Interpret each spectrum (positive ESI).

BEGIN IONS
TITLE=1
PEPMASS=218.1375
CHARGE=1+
95.0850 7 C7H11+ (C3H9NO4 lost)
97.0643 21 C6H9O+ (C4H11NO3 lost)
113.0954 11 C7H13O+ (C3H7NO3 lost)
115.0747 4 C6H11O2+ (C4H9NO2 lost)
143.0695 5 C7H11O3+ (C3H9NO lost)
155.1057 100 C9H15O2+ (CH5NO2 lost)
200.9469 20
201.1108 13 C10H17O4+ (NH3 lost)
END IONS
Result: Ion formula C10H20NO4+; adduct and structure open. Eluted at 4.1 min.

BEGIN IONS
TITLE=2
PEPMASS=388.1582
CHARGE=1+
86.0957 24
203.1057 23 C13H15O2+ (C4H11NO7 lost)
219.1002 23 C13H15O3+ (C4H11NO6 lost)
247.0951 30 C14H15O4+ (C3H11NO5 lost)
261.1105 24 C15H17O4+ (C2H9NO5 lost)
265.1055 28 C14H17O5+ (C3H9NO4 lost)
275.0895 35 C15H15O5+ (C2H11NO4 lost)
279.1211 22 C15H19O5+ (C2H7NO4 lost)
293.1002 47 C15H17O6+ (C2H9NO3 lost)
307.1157 50 C16H19O6+ (CH7NO3 lost)
321.0949 37 C16H17O7+ (CH9NO2 lost)
325.1264 53 C16H21O7+ (CH5NO2 lost)
335.1103 50 C17H19O7+ (2 H2O + NH3 lost)
335.1477 37
339.1041 34
353.1209 100 C17H21O8+ (H2O + NH3 lost)
353.1579 30
371.1302 48
END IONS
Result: Ion formula C17H26NO9+; adduct and structure open. Class: Prenol lipids. Eluted at 4.1 min.

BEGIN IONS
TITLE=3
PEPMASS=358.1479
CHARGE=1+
217.0856 20 C13H13O3+ (C3H11NO5 lost)
231.1005 26 C14H15O3+ (C2H9NO5 lost)
235.0945 22 C13H15O4+ (C3H9NO4 lost)
249.1101 22 C14H17O4+ (C2H7NO4 lost)
263.0903 36 C14H15O5+ (C2H9NO3 lost)
277.1057 46 C15H17O5+ (CH7NO3 lost)
277.1415 24
281.1006 23 C14H17O6+ (C2H7NO2 lost)
291.0845 24 C15H15O6+ (CH9NO2 lost)
295.1165 62 C15H19O6+ (CH5NO2 lost)
305.1002 32 C16H17O6+ (2 H2O + NH3 lost)
305.1367 42
309.0954 33 C15H17O7+ (CH7NO lost)
323.1107 100 C16H19O7+ (H2O + NH3 lost)
323.1473 49
326.1212 29 C15H20NO7+ (CH4O lost)
341.1210 76 C16H21O8+ (NH3 lost)
341.1577 31
END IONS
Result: Ion formula C16H24NO8+; adduct and structure open. Eluted at 4.1 min.

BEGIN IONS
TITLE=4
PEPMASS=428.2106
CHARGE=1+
69.0332 7 C4H5O+
71.0488 9 C4H7O+
85.0279 10 C4H5O2+
87.0435 24 C4H7O2+
97.0643 12 C6H9O+
99.0435 33 C5H7O2+
101.0592 100 C5H9O2+
113.0227 8 C5H5O3+
125.0590 17 C7H9O2+
129.0902 25 C7H13O2+
143.0697 18 C7H11O3+
157.0852 16 C8H13O3+
173.0435 25 C7H9O5+
175.0956 22 C8H15O4+
375.1451 10
393.1066 11
393.1596 11
411.1263 7
END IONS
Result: Likely formula C17H30O11 ([M+NH4]+, ion C17H34NO11+). Eluted at 4.1 min.

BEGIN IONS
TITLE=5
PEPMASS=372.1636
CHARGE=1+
89.0592 43 C4H9O2+
133.0852 36 C6H13O3+
217.0845 18
231.0999 23 C14H15O3+ (C3H11NO5 lost)
245.1167 18 C15H17O3+ (C2H9NO5 lost)
249.1105 19 C14H17O4+ (C3H9NO4 lost)
259.0948 24 C15H15O4+ (C2H11NO4 lost)
277.1055 33 C15H17O5+ (C2H9NO3 lost)
291.1212 42 C16H19O5+ (CH7NO3 lost)
305.1003 27 C16H17O6+ (CH9NO2 lost)
309.1311 37 C16H21O6+ (CH5NO2 lost)
319.1157 41 C17H19O6+ (2 H2O + NH3 lost)
319.1519 25
323.1118 23
337.0891 19
337.1265 100 C17H21O7+ (H2O + NH3 lost)
337.1631 21
355.1374 55 C17H23O8+ (NH3 lost)
END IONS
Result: Ion formula C17H26NO8+; adduct and structure open. Eluted at 4.1 min.

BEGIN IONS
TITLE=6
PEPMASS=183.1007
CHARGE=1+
71.0487 6 C4H7O+ (C6H8O2 lost)
93.0694 6 C7H9+ (C3H6O3 lost)
95.0849 32 C7H11+ (C3H4O3 lost)
99.0435 5 C5H7O2+ (C5H8O lost)
105.0693 6 C8H9+ (C2H6O3 lost)
107.0485 6 C7H7O+ (C3H8O2 lost)
113.0590 11 C6H9O2+ (C4H6O lost)
113.9630 17
119.0848 14 C9H11+ (CH2O2 + H2O lost)
121.1004 16 C9H13+ (CH2O3 lost)
123.0797 100 C8H11O+ (C2H4O2 lost)
137.0953 6 C9H13O+ (CH2O2 lost)
141.9578 5
147.0796 23 C10H11O+ (2 H2O lost)
151.0744 4 C9H11O2+ (CH4O lost)
159.9681 4
165.0900 34 C10H13O2+ (H2O lost)
183.1007 12 C10H15O3+ (precursor)
END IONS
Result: Likely formula C10H14O3 ([M+H]+, ion C10H15O3+). Eluted at 4.1 min.

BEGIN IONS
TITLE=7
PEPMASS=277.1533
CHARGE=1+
70.0648 100 C4H8N+
120.0800 5 C8H10N+ (C7H11NO3 lost)
147.1160 4
157.0751 15 C10H9N2+ (C5H12O3 lost)
161.1315 3
175.0863 7 C10H11N2O+ (C5H10O2 lost)
180.1010 12 C10H14NO2+ (C5H7NO lost)
189.1259 4
190.1216 8 C12H16NO+ (C3H5NO2 lost)
204.1371 8 C13H18NO+ (C2H3NO2 lost)
217.0993 9
231.0981 3
232.1319 42 C14H18NO2+ (CH3NO lost)
235.1086 3
245.0902 4
245.1281 3
259.1034 3
277.1532 86 C15H21N2O3+ (precursor)
END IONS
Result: Ion formula C15H21N2O3+; adduct and structure open. Class: Carboxylic acids and derivatives. Eluted at 4.1 min.

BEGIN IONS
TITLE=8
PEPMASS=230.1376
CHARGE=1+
135.0797 4 C9H11O+ (C2H9NO3 lost)
149.0953 11 C10H13O+ (CH7NO3 lost)
167.1057 3
177.0900 22 C11H13O2+ (2 H2O + NH3 lost)
195.1006 100 C11H15O3+ (H2O + NH3 lost)
213.1109 29 C11H17O4+ (NH3 lost)
END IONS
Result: Ion formula C11H20NO4+; adduct and structure open. Eluted at 4.1 min.

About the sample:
Listed for the study as a whole: environmental samples, Synechococcus
Instrument: Q Exactive Plus
Preparation in this study: Solid-phase extraction (PPL) of marine DOM; reversed-phase LC-MS/MS, positive mode, Q Exactive Plus.
Study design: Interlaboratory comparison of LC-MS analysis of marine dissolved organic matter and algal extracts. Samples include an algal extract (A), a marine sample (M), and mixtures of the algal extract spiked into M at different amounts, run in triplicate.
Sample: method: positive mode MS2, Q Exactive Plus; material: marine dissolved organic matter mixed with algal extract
Study: DOM Inter-Laboratory-LCMS-2021-Lab030
